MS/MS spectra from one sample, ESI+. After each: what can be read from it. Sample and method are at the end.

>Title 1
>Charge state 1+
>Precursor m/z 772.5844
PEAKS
86.0970,18 C5H12N+;
184.0731,100 C5H15NO4P+;
198.0892,29 C6H17NO4P+;
301.1130,4;
430.8882,3;
526.9771,3
ID: Composition C43H83NO8P+; not identified further. Likely class: Glycerophospholipids. Confidence 0.99. tR 11.2 min.

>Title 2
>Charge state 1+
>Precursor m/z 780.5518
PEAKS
81.0705,7 C6H9+;
86.0970,31 C5H12N+;
124.9996,6;
146.9817,68 C2H5NaO4P+;
184.0733,100;
575.5027,18 C35H68NaO4+;
597.4854,48;
721.4781,9;
780.5416,5
ID: Composition C42H80NNaO8P+; not identified further. Likely class: Glycerophospholipids. Confidence 0.99. tR 11.2 min.

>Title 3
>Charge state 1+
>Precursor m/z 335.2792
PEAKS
83.0862,8 C6H11+;
85.1018,50 C6H13+;
89.0603,100;
107.0708,7 C4H11O3+;
133.0859,40;
149.0233,7;
151.0966,6 C6H15O4+;
177.1125,6;
195.1226,21 C8H19O5+
ID: Ion C18H39O5+, likely [M+H]+ of C18H38O5; structure open. Confidence 0.98. tR 10.9 min.
Structure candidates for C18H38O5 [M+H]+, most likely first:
- 2-[2-[2-(2-decoxyethoxy)ethoxy]ethoxy]ethanol, CCCCCCCCCCOCCOCCOCCOCCO (0.30)
- 2-[2-[2-[2-(3-methylnonoxy)ethoxy]ethoxy]ethoxy]ethanol, CCCCCCC(C)CCOCCOCCOCCOCCO (0.07)
- 2-[2-[2-[2-(8-methylnonoxy)ethoxy]ethoxy]ethoxy]ethanol, CC(C)CCCCCCCOCCOCCOCCOCCO (0.06)
- 2-[2-[2-[2-(7-methylnonoxy)ethoxy]ethoxy]ethoxy]ethanol, CCC(C)CCCCCCOCCOCCOCCOCCO (0.03)
- something else (0.54)

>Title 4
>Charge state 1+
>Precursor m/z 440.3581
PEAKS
83.0863,10 C6H11+;
85.1018,44 C6H13+;
87.0447,4;
89.0603,100 C4H9O2+;
99.1174,4 C7H15+;
117.0913,4;
133.0860,63 C6H13O3+;
141.1636,8 C10H21+;
177.1121,17 C8H17O4+;
229.2165,4;
239.1491,3;
283.1751,14;
423.3327,6 C22H47O7+ (loss of NH3)
ID: Ion C22H50NO7+, likely [M+NH4]+ of C22H46O7; structure open. Likely class: Organooxygen compounds. Confidence 0.99. tR 10.6 min.
Structure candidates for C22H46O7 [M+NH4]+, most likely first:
- CCCCCCCCCCOCCOCCOCCOCCOCCOCCO (0.45)
- CC(C)CCCCCCCOCCOCCOCCOCCOCCOCCO (0.06)
- something else (0.49)

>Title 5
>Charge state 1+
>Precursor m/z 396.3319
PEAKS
83.0863,7 C6H11+;
85.1018,39 C6H13+;
89.0603,100 C4H9O2+;
99.1171,4;
107.0704,3;
133.0859,64 C6H13O3+;
141.1636,5 C10H21+;
151.0968,4 C6H15O4+;
177.1120,11 C8H17O4+;
195.1226,4 C8H19O5+;
229.2159,3;
239.1486,24;
379.3052,12
ID: Ion C20H46NO6+, likely [M+NH4]+ of C20H42O6; structure open. Likely class: Organooxygen compounds. Confidence 0.97. tR 11.0 min.
Structure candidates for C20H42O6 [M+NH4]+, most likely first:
- 2-[2-[2-[2-(2-decoxyethoxy)ethoxy]ethoxy]ethoxy]ethanol, CCCCCCCCCCOCCOCCOCCOCCOCCO (0.52)
- CCCCC(C)CCCCOCCOCCOCCOCCOCCO (0.06)
- CCCCCCC(C)CCOCCOCCOCCOCCOCCO (0.05)
- CC(C)CCCCCCCOCCOCCOCCOCCOCCO (0.04)
- CCCCCC(C)CCCOCCOCCOCCOCCOCCO (0.04)
- something else (0.29)

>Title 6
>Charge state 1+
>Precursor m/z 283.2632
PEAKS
81.0706,80 C6H9+;
83.0862,98 C6H11+;
85.1018,57 C6H13+;
93.0704,40 C7H9+;
95.0861,81 C7H11+;
97.0653,45 C6H9O+;
97.1017,100 C7H13+;
107.0859,55 C8H11+;
109.1015,49 C8H13+;
111.0808,35 C7H11O+;
111.1172,38 C8H15+;
121.1013,73 C9H13+;
125.0962,37 C8H13O+;
135.1168,85 C10H15+;
139.1116,41 C9H15O+;
149.1324,71 C11H17+;
163.1480,48;
247.2418,65
ID: Composition C18H35O2+; not identified further. Confidence 1.00. tR 11.1 min.

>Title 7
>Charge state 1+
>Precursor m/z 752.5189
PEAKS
86.0970,39 C5H12N+;
121.1008,8 C9H13+;
146.9817,100 C2H5NaO4P+;
184.0735,16;
192.9575,8;
214.1346,9;
251.0262,9;
547.4704,34 C33H64NaO4+;
569.4546,86;
578.6259,9;
582.8850,9;
631.0978,9;
693.4390,14;
752.5091,10
ID: Ion C40H76NNaO8P+, likely [M+Na]+ of C40H76NO8P; structure open. Likely class: Glycerophospholipids. Confidence 0.94. tR 11.2 min.

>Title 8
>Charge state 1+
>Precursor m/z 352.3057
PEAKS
80.9485,7;
83.0863,7 C6H11+;
85.1019,46 C6H13+;
89.0603,100;
90.9773,7;
99.1173,4;
107.0705,8 C4H11O3+;
133.0860,56;
151.0964,7 C6H15O4+;
177.1120,11;
195.1228,51 C8H19O5+;
270.2785,8;
335.2790,23
ID: Ion C18H42NO5+, likely [M+NH4]+ of C18H38O5; structure open. Likely class: Organooxygen compounds. Confidence 0.98. tR 10.4 min.
Structure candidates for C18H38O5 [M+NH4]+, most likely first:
- 2-[2-[2-(2-decoxyethoxy)ethoxy]ethoxy]ethanol, CCCCCCCCCCOCCOCCOCCOCCO (0.20)
- 2-[2-[2-[2-(8-methylnonoxy)ethoxy]ethoxy]ethoxy]ethanol, CC(C)CCCCCCCOCCOCCOCCOCCO (0.05)
- something else (0.75)

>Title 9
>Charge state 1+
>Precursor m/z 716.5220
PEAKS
81.0707,20 C6H9+;
83.0863,8 C6H11+;
86.0970,6 C5H12N+;
92.1111,6;
93.0703,6 C7H9+;
95.0858,22 C7H11+;
105.0707,6 C8H9+;
109.1019,6 C8H13+;
121.1016,8 C9H13+;
135.1170,10 C10H15+;
180.0785,6 C6H15NO3P+;
184.0734,47 C5H15NO4P+;
198.0897,23 C6H17NO4P+;
303.6770,5;
575.5043,100 C37H67O4+;
647.9402,6
ID: Composition C39H75NO8P+; not identified further. Likely class: Glycerophospholipids. Confidence 1.00. tR 11.2 min.

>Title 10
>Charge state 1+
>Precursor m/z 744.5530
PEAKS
86.0971,15 C5H12N+;
139.0155,10 C3H8O4P+;
184.0733,42 C5H15NO4P+;
198.0889,100 C6H17NO4P+
ID: Ion C41H79NO8P+, likely [M+H]+ of C41H78NO8P; structure open. Confidence 0.97. tR 11.0 min.

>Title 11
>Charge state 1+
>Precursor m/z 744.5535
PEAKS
86.0970,18 C5H12N+;
139.0155,11 C3H8O4P+;
184.0732,66 C5H15NO4P+;
198.0889,100 C6H17NO4P+
ID: Composition C41H79NO8P+; not identified further. Confidence 0.97. tR 10.6 min.

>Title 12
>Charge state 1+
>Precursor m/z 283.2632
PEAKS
81.0706,76 C6H9+;
83.0862,100 C6H11+;
85.1019,54 C6H13+;
93.0705,41 C7H9+;
95.0861,91 C7H11+;
97.0654,41 C6H9O+;
97.1017,92 C7H13+;
107.0860,54 C8H11+;
109.1016,50 C8H13+;
111.1172,40 C8H15+;
121.1014,76 C9H13+;
125.0962,40 C8H13O+;
135.1168,86 C10H15+;
139.1117,39 C9H15O+;
149.1325,72 C11H17+;
163.1480,46;
177.1638,33;
247.2420,63
ID: Composition C18H35O2+; not identified further. Confidence 1.00. tR 10.5 min.

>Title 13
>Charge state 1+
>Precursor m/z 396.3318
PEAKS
83.0862,8 C6H11+;
85.1018,40 C6H13+;
89.0603,100 C4H9O2+;
99.1173,5 C7H15+;
107.0704,4;
133.0859,68 C6H13O3+;
141.1634,6 C10H21+;
151.0963,5 C6H15O4+;
177.1121,13 C8H17O4+;
195.1225,5 C8H19O5+;
239.1487,23;
379.3046,11
ID: Ion C20H46NO6+, likely [M+NH4]+ of C20H42O6; structure open. Confidence 0.97. tR 11.2 min.
Structure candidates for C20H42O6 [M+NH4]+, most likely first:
- 2-[2-[2-[2-(2-decoxyethoxy)ethoxy]ethoxy]ethoxy]ethanol, CCCCCCCCCCOCCOCCOCCOCCOCCO (0.52)
- CCCCC(C)CCCCOCCOCCOCCOCCOCCO (0.06)
- CCCCCCC(C)CCOCCOCCOCCOCCOCCO (0.05)
- CC(C)CCCCCCCOCCOCCOCCOCCOCCO (0.04)
- CCCCCC(C)CCCOCCOCCOCCOCCOCCO (0.04)
- something else (0.29)

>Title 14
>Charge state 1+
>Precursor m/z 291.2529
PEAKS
83.0861,3;
85.1018,59 C6H13+;
89.0603,100;
107.0708,6 C4H11O3+;
133.0858,17;
151.0964,26 C6H15O4+
ID: Ion C16H35O4+, likely [M+H]+ of C16H34O4; structure open. Likely class: Organooxygen compounds. Confidence 1.00. tR 11.1 min.
Structure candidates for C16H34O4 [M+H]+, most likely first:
- 2-[2-(2-decoxyethoxy)ethoxy]ethanol, CCCCCCCCCCOCCOCCOCCO (0.30)
- 2-[2-[2-(8-methylnonoxy)ethoxy]ethoxy]ethanol, CC(C)CCCCCCCOCCOCCOCCO (0.16)
- 2-[2-[2-(7-methylnonoxy)ethoxy]ethoxy]ethanol, CCC(C)CCCCCCOCCOCCOCCO (0.06)
- 2-[2-[2-(3-methylnonoxy)ethoxy]ethoxy]ethanol, CCCCCCC(C)CCOCCOCCOCCO (0.06)
- something else (0.42)

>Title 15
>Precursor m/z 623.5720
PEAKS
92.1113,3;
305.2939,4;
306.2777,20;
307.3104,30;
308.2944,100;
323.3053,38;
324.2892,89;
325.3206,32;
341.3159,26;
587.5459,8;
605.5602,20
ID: No confident match or formula. tR 10.8 min.

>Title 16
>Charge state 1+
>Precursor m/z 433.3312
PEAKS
85.1019,80 C6H13+;
90.9773,17;
133.0649,6 C9H9O+;
149.0233,100 C8H5O3+;
167.0338,6 C8H7O4+;
239.0001,28;
365.3021,34
ID: Ion C27H45O4+, likely [M+H]+ of C27H44O4; structure open. Confidence 0.94. tR 10.6 min.

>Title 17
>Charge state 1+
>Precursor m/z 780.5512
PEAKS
81.0706,5 C6H9+;
83.0861,4;
86.0971,35 C5H12N+;
95.0862,6 C7H11+;
97.1017,3;
109.1016,4;
125.0001,3;
135.1166,3;
146.9817,100 C2H5NaO4P+;
184.0733,63;
575.5026,29 C35H68NaO4+;
597.4846,66;
721.4745,19;
780.5488,7 C42H80NNaO8P+ (precursor)
ID: Composition C42H80NNaO8P+; not identified further. Likely class: Glycerophospholipids. Confidence 0.99. tR 10.6 min.

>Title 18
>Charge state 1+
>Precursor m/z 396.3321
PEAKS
83.0863,9 C6H11+;
85.1018,41 C6H13+;
89.0603,100 C4H9O2+;
99.1174,4 C7H15+;
107.0706,3;
133.0859,63 C6H13O3+;
141.1639,5 C10H21+;
151.0968,6 C6H15O4+;
177.1121,11 C8H17O4+;
185.1905,3;
195.1219,5;
239.1487,22;
379.3059,13 C20H43O6+ (loss of NH3)
ID: Ion C20H46NO6+, likely [M+NH4]+ of C20H42O6; structure open. Confidence 0.97. tR 10.7 min.
Structure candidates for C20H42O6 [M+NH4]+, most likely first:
- 2-[2-[2-[2-(2-decoxyethoxy)ethoxy]ethoxy]ethoxy]ethanol, CCCCCCCCCCOCCOCCOCCOCCOCCO (0.52)
- CCCCC(C)CCCCOCCOCCOCCOCCOCCO (0.06)
- CCCCCCC(C)CCOCCOCCOCCOCCOCCO (0.05)
- CC(C)CCCCCCCOCCOCCOCCOCCOCCO (0.04)
- CCCCCC(C)CCCOCCOCCOCCOCCOCCO (0.04)
- something else (0.29)

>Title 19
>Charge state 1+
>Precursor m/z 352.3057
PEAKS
80.9485,7;
83.0862,6 C6H11+;
85.1018,44 C6H13+;
89.0603,100;
90.9771,8;
99.1172,5 C7H15+;
107.0707,9 C4H11O3+;
133.0860,55;
141.1636,5 C10H21+;
151.0964,8 C6H15O4+;
177.1117,11;
195.1227,48 C8H19O5+;
335.2787,24
ID: Ion C18H42NO5+, likely [M+NH4]+ of C18H38O5; structure open. Confidence 0.99. tR 10.7 min.
Structure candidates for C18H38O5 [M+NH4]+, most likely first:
- 2-[2-[2-(2-decoxyethoxy)ethoxy]ethoxy]ethanol, CCCCCCCCCCOCCOCCOCCOCCO (0.20)
- 2-[2-[2-[2-(8-methylnonoxy)ethoxy]ethoxy]ethoxy]ethanol, CC(C)CCCCCCCOCCOCCOCCOCCO (0.05)
- something else (0.75)

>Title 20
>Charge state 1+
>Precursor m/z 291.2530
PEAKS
83.0861,4;
85.1019,60 C6H13+;
89.0603,100;
107.0707,7 C4H11O3+;
133.0860,16;
151.0966,24 C6H15O4+
ID: Ion C16H35O4+, likely [M+H]+ of C16H34O4; structure open. Likely class: Organooxygen compounds. Confidence 1.00. tR 10.8 min.
Structure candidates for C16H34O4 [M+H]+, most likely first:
- 2-[2-(2-decoxyethoxy)ethoxy]ethanol, CCCCCCCCCCOCCOCCOCCO (0.30)
- 2-[2-[2-(8-methylnonoxy)ethoxy]ethoxy]ethanol, CC(C)CCCCCCCOCCOCCOCCO (0.16)
- 2-[2-[2-(7-methylnonoxy)ethoxy]ethoxy]ethanol, CCC(C)CCCCCCOCCOCCOCCO (0.06)
- 2-[2-[2-(3-methylnonoxy)ethoxy]ethoxy]ethanol, CCCCCCC(C)CCOCCOCCOCCO (0.06)
- something else (0.42)

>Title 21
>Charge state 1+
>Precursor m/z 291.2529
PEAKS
83.0861,4 C6H11+;
85.1019,65 C6H13+;
89.0604,100;
99.1172,3;
107.0707,6 C4H11O3+;
133.0859,15;
151.0964,26 C6H15O4+
ID: Ion C16H35O4+, likely [M+H]+ of C16H34O4; structure open. Likely class: Organooxygen compounds. Confidence 1.00. tR 10.5 min.
Structure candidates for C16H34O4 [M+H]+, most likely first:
- 2-[2-(2-decoxyethoxy)ethoxy]ethanol, CCCCCCCCCCOCCOCCOCCO (0.30)
- 2-[2-[2-(8-methylnonoxy)ethoxy]ethoxy]ethanol, CC(C)CCCCCCCOCCOCCOCCO (0.16)
- 2-[2-[2-(7-methylnonoxy)ethoxy]ethoxy]ethanol, CCC(C)CCCCCCOCCOCCOCCO (0.06)
- 2-[2-[2-(3-methylnonoxy)ethoxy]ethoxy]ethanol, CCCCCCC(C)CCOCCOCCOCCO (0.06)
- something else (0.42)

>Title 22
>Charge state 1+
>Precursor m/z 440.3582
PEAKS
83.0861,9 C6H11+;
85.1018,44 C6H13+;
87.0445,3;
89.0603,100 C4H9O2+;
90.9772,5;
99.1172,4 C7H15+;
117.0911,4;
133.0859,66 C6H13O3+;
141.1635,5 C10H21+;
177.1118,17;
195.1222,3;
229.2157,3;
239.1484,4;
283.1746,13;
423.3290,7
ID: Ion C22H50NO7+, likely [M+NH4]+ of C22H46O7; structure open. Likely class: Organooxygen compounds. Confidence 0.99. tR 10.9 min.
Structure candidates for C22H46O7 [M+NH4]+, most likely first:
- CCCCCCCCCCOCCOCCOCCOCCOCCOCCO (0.45)
- CC(C)CCCCCCCOCCOCCOCCOCCOCCOCCO (0.06)
- something else (0.49)

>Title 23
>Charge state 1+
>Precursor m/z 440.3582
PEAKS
83.0862,9 C6H11+;
85.1018,45 C6H13+;
89.0603,100 C4H9O2+;
90.9771,4;
99.1170,4 C7H15+;
133.0859,66 C6H13O3+;
141.1635,8 C10H21+;
177.1121,19 C8H17O4+;
195.1219,4;
239.1484,4;
283.1753,14 C12H27O7+;
423.3320,7 C22H47O7+ (loss of NH3)
ID: Ion C22H50NO7+, likely [M+NH4]+ of C22H46O7; structure open. Likely class: Organooxygen compounds. Confidence 0.99. tR 11.2 min.
Structure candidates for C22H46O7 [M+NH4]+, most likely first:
- CCCCCCCCCCOCCOCCOCCOCCOCCOCCO (0.45)
- CC(C)CCCCCCCOCCOCCOCCOCCOCCOCCO (0.06)
- something else (0.49)

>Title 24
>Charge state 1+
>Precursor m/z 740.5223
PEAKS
89.0604,21;
94.1240,12;
95.0863,24 C7H11+;
102.9012,14;
109.1014,15 C8H13+;
117.0702,16 C9H9+;
119.0861,13 C9H11+;
125.1075,13;
133.0860,23;
313.2725,100;
378.9781,14;
599.5039,63 C39H67O4+;
695.2751,17
ID: [M+H]+ of PE 36:4, C41H74NO8P (rule-based lipid annotation). Only the total of carbons and double bonds is known. tR 10.9 min.

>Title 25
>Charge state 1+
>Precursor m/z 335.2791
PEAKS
83.0862,5 C6H11+;
85.1019,52 C6H13+;
89.0604,100;
107.0707,8 C4H11O3+;
133.0860,42;
149.0234,8;
151.0965,6 C6H15O4+;
177.1119,7;
195.1228,20 C8H19O5+
ID: Ion C18H39O5+, likely [M+H]+ of C18H38O5; structure open. Confidence 0.98. tR 10.6 min.
Structure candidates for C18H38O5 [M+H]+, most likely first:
- 2-[2-[2-(2-decoxyethoxy)ethoxy]ethoxy]ethanol, CCCCCCCCCCOCCOCCOCCOCCO (0.30)
- 2-[2-[2-[2-(3-methylnonoxy)ethoxy]ethoxy]ethoxy]ethanol, CCCCCCC(C)CCOCCOCCOCCOCCO (0.07)
- 2-[2-[2-[2-(8-methylnonoxy)ethoxy]ethoxy]ethoxy]ethanol, CC(C)CCCCCCCOCCOCCOCCOCCO (0.06)
- 2-[2-[2-[2-(7-methylnonoxy)ethoxy]ethoxy]ethoxy]ethanol, CCC(C)CCCCCCOCCOCCOCCOCCO (0.03)
- something else (0.54)

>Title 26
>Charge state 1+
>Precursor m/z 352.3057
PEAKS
80.9487,6;
83.0862,7 C6H11+;
85.1018,40 C6H13+;
89.0603,100;
90.9774,8;
99.1171,5 C7H15+;
107.0706,8 C4H11O3+;
133.0860,50;
141.1636,4 C10H21+;
151.0964,5 C6H15O4+;
177.1119,12;
195.1226,47 C8H19O5+;
335.2790,19
ID: Ion C18H42NO5+, likely [M+NH4]+ of C18H38O5; structure open. Likely class: Organooxygen compounds. Confidence 0.99. tR 11.1 min.
Structure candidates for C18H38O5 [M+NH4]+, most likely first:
- 2-[2-[2-(2-decoxyethoxy)ethoxy]ethoxy]ethanol, CCCCCCCCCCOCCOCCOCCOCCO (0.20)
- 2-[2-[2-[2-(8-methylnonoxy)ethoxy]ethoxy]ethoxy]ethanol, CC(C)CCCCCCCOCCOCCOCCOCCO (0.05)
- something else (0.75)

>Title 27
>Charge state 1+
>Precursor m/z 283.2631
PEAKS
81.0706,71 C6H9+;
83.0862,100 C6H11+;
85.1019,53 C6H13+;
93.0704,40 C7H9+;
95.0861,76 C7H11+;
97.0653,41 C6H9O+;
97.1017,86 C7H13+;
107.0859,52 C8H11+;
109.1016,47 C8H13+;
111.1172,38 C8H15+;
121.1014,73 C9H13+;
125.0962,36 C8H13O+;
135.1168,82 C10H15+;
139.1116,39 C9H15O+;
149.1325,66 C11H17+;
163.1480,48;
177.1635,33;
247.2419,59
ID: Composition C18H35O2+; not identified further. Confidence 1.00. tR 10.8 min.

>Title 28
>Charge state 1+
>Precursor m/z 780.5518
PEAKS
86.0971,35 C5H12N+;
146.9817,68 C2H5NaO4P+;
184.0734,100;
575.5038,16;
597.4859,47;
721.4781,10 C39H71NaO8P+ (loss of C3H9N);
780.5430,3
ID: Composition C42H80NNaO8P+; not identified further. Likely class: Glycerophospholipids. Confidence 0.99. tR 10.9 min.

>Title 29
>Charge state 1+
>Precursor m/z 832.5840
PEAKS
86.0973,11 C5H12N+;
184.0733,100 C5H15NO4P+;
288.9222,12
ID: Ion C48H83NO8P+, likely [M+H]+ of C48H82NO8P; structure open. Likely class: Glycerophospholipids. Confidence 0.97. tR 11.0 min.

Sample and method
Sample origin: Homo sapiens
Acquired on: Exactive (Thermo Scientific)
Extract: chloroform/methanol
Treatment: palmitate
Strain: HepG2
Material: hepatoma cells
Dataset: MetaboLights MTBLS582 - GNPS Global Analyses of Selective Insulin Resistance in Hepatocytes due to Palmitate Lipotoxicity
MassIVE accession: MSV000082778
